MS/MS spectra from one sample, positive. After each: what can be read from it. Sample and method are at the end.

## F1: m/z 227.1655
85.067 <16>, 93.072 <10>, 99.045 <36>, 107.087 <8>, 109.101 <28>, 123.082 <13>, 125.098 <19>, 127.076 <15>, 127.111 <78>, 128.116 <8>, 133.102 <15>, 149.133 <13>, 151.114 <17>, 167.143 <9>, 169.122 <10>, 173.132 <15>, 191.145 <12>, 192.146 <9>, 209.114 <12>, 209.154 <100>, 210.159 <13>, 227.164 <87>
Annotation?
Composition C13H23O3+; not identified further. (p = 1.00). Elutes at 179 s.
Peak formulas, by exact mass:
m/z 99.045 C5H7O2+
m/z 107.087 C8H11+
m/z 109.101 C8H13+
m/z 123.082 C8H11O+
m/z 125.098 C8H13O+
m/z 127.076 C7H11O2+
m/z 127.111 C8H15O+
m/z 133.102 C10H13+ (loss of C3H10O3)
m/z 149.133 C11H17+ (loss of C2H6O3)
m/z 167.143 C11H19O+ (loss of C2H4O2)
m/z 169.122 C10H17O2+ (loss of C3H6O)
m/z 173.132 C13H17+ (loss of 3 H2O)
m/z 191.145 C13H19O+ (loss of 2 H2O)
m/z 209.154 C13H21O2+ (loss of H2O)
m/z 227.164 C13H23O3+ (precursor)

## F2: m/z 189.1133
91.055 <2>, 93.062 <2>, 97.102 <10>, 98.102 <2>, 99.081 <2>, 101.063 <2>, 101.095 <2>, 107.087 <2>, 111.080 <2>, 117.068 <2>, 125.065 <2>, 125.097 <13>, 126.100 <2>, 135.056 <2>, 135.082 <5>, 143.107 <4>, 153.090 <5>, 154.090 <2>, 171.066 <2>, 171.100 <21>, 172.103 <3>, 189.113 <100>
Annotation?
Tentative: Azelaic acid (C9H16O4, [M+H]+), O=C(O)CCCCCCCC(=O)O, or a close isomer. Elutes at 186 s.
Peak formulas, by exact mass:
m/z 91.055 C7H7+ (loss of C2H10O4)
m/z 97.102 C7H13+ (loss of C2H4O4)
m/z 101.095 C6H13O+ (loss of C3H4O3)
m/z 107.087 C8H11+ (loss of CH6O4)
m/z 111.080 C7H11O+ (loss of C2H6O3)
m/z 125.097 C8H13O+ (loss of CH2O2 + H2O)
m/z 135.082 C9H11O+ (loss of 3 H2O)
m/z 143.107 C8H15O2+ (loss of CH2O2)
m/z 153.090 C9H13O2+ (loss of 2 H2O)
m/z 171.100 C9H15O3+ (loss of H2O)
m/z 189.113 C9H17O4+ (precursor)

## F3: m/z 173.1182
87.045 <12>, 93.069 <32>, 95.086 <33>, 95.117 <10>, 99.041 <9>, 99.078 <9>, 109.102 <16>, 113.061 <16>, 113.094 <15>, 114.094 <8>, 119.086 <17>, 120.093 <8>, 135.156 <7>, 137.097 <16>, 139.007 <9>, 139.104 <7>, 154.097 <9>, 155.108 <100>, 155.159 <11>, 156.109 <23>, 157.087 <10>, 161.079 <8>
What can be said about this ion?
C9H17O3+; most likely C9H16O3 as [M+H]+. No structure assigned. (p = 0.92). Elutes at 214 s.
Possible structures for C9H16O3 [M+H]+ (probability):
4-oxononanoic acid, CCCCCC(=O)CCC(=O)O: 19%
6-(2-hydroxybutyl)oxan-2-one, CCC(O)CC1CCCC(=O)O1: 6%
something else: 75%
Peak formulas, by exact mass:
m/z 87.045 C4H7O2+ (loss of C5H10O)
m/z 93.069 C7H9+ (loss of C2H8O3)
m/z 95.086 C7H11+ (loss of C2H6O3)
m/z 109.102 C8H13+ (loss of CH2O2 + H2O)
m/z 113.061 C6H9O2+ (loss of C3H8O)
m/z 113.094 C7H13O+ (loss of C2H4O2)
m/z 119.086 C9H11+ (loss of 3 H2O)
m/z 137.097 C9H13O+ (loss of 2 H2O)
m/z 155.108 C9H15O2+ (loss of H2O)
m/z 157.087 C8H13O3+ (loss of CH4)

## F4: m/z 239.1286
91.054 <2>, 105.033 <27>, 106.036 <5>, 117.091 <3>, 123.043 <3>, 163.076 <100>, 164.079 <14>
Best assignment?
C13H19O4+; most likely C13H18O4 as [M+H]+. No structure assigned. (p = 0.99). Elutes at 242 s.
Possible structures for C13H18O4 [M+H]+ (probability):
1-(2-hydroxypropoxy)propan-2-yl benzoate, CC(O)COCC(C)OC(=O)c1ccccc1: 30%
3-(3-hydroxypropoxy)propyl benzoate, O=C(OCCCOCCCO)c1ccccc1: 12%
2-(2-hydroxypropoxy)propyl benzoate, CC(O)COC(C)COC(=O)c1ccccc1: 6%
1-(1-hydroxypropan-2-yloxy)propan-2-yl benzoate, CC(CO)OCC(C)OC(=O)c1ccccc1: 6%
2-(1-hydroxypropan-2-yloxy)propyl benzoate, CC(CO)OC(C)COC(=O)c1ccccc1: 3%
something else: 43%
Peak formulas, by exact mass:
m/z 105.033 C7H5O+
m/z 163.076 C10H11O2+ (loss of C3H8O2)

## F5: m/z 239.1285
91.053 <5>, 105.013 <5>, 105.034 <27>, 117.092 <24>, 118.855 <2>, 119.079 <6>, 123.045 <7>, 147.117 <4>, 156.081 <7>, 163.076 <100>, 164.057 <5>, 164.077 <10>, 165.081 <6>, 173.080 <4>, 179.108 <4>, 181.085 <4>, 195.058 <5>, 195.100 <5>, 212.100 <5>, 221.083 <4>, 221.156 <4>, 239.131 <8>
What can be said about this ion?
C13H19O4+; most likely C13H18O4 as [M+H]+. No structure assigned. (p = 0.94). Elutes at 245 s.
Possible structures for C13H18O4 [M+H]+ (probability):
1-(2-hydroxypropoxy)propan-2-yl benzoate, CC(O)COCC(C)OC(=O)c1ccccc1: 30%
3-(3-hydroxypropoxy)propyl benzoate, O=C(OCCCOCCCO)c1ccccc1: 12%
2-(2-hydroxypropoxy)propyl benzoate, CC(O)COC(C)COC(=O)c1ccccc1: 6%
1-(1-hydroxypropan-2-yloxy)propan-2-yl benzoate, CC(CO)OCC(C)OC(=O)c1ccccc1: 6%
2-(1-hydroxypropan-2-yloxy)propyl benzoate, CC(CO)OC(C)COC(=O)c1ccccc1: 3%
something else: 43%
Peak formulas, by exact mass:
m/z 91.053 C7H7+
m/z 105.034 C7H5O+
m/z 117.092 C6H13O2+
m/z 123.045 C7H7O2+
m/z 147.117 C11H15+ (loss of C2H4O4)
m/z 163.076 C10H11O2+ (loss of C3H8O2)
m/z 181.085 C10H13O3+ (loss of C3H6O)
m/z 195.100 C11H15O3+ (loss of C2H4O)

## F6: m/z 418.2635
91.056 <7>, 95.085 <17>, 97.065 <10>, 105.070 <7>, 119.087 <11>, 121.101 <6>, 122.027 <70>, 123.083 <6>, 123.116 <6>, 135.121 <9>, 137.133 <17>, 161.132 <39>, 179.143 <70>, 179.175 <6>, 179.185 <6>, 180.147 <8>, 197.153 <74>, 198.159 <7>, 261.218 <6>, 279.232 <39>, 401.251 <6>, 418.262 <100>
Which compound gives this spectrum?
C21H40NO5S+; most likely C21H39NO5S as [M+H]+. No structure assigned. (p = 0.91). Elutes at 258 s.
Peak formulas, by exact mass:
m/z 91.056 C7H7+
m/z 95.085 C7H11+
m/z 97.065 C6H9O+
m/z 105.070 C8H9+
m/z 119.087 C9H11+
m/z 121.101 C9H13+
m/z 122.027 C3H8NO2S+
m/z 123.116 C9H15+
m/z 137.133 C10H17+
m/z 161.132 C12H17+
m/z 179.143 C12H19O+
m/z 197.153 C12H21O2+
m/z 279.232 C18H31O2+
m/z 418.262 C21H40NO5S+ (precursor)

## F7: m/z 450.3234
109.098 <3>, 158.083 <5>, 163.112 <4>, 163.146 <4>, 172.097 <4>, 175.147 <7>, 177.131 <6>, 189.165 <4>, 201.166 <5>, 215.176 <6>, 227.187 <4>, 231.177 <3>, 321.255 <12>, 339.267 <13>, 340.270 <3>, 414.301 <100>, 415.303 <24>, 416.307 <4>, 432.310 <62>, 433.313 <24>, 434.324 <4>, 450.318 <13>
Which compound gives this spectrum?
C26H43NO5, [M+H]+: Glycoursodeoxycholic acid or an isomer (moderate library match). CC(CCC(=O)NCC(=O)O)C1CCC2C3C(O)CC4CC(O)CCC4(C)C3CCC12C. Elutes at 286 s.
Peak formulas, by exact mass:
m/z 158.083 C7H12NO3+
m/z 163.112 C11H15O+
m/z 175.147 C13H19+
m/z 189.165 C14H21+
m/z 201.166 C15H21+
m/z 321.255 C24H33+
m/z 339.267 C24H35O+
m/z 414.301 C26H40NO3+ (loss of 2 H2O)
m/z 432.310 C26H42NO4+ (loss of H2O)
m/z 450.318 C26H44NO5+ (precursor)

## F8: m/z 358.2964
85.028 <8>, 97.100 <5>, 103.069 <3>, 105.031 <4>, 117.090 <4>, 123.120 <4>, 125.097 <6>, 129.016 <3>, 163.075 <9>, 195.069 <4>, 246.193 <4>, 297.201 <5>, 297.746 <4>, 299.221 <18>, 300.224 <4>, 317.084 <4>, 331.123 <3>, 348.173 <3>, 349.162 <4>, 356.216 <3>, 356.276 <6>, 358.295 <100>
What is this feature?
Lipid: CAR 13:0 (C20H39NO4, [M+H]+). Elutes at 307 s.
Peak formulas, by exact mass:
m/z 85.028 C4H5O2+
m/z 97.100 C7H13+
m/z 117.090 C6H13O2+
m/z 125.097 C8H13O+
m/z 163.075 C10H11O2+
m/z 299.221 C17H31O4+ (loss of C3H9N)
m/z 358.295 C20H40NO4+ (precursor)

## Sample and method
Sample origin: Homo sapiens
Mass spectrometer: maXis
Time: Week 11
Clinical group: healthy
Material: skin swab, armpit
Method: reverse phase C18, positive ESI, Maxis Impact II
Title: Lululemon clothes study
Repository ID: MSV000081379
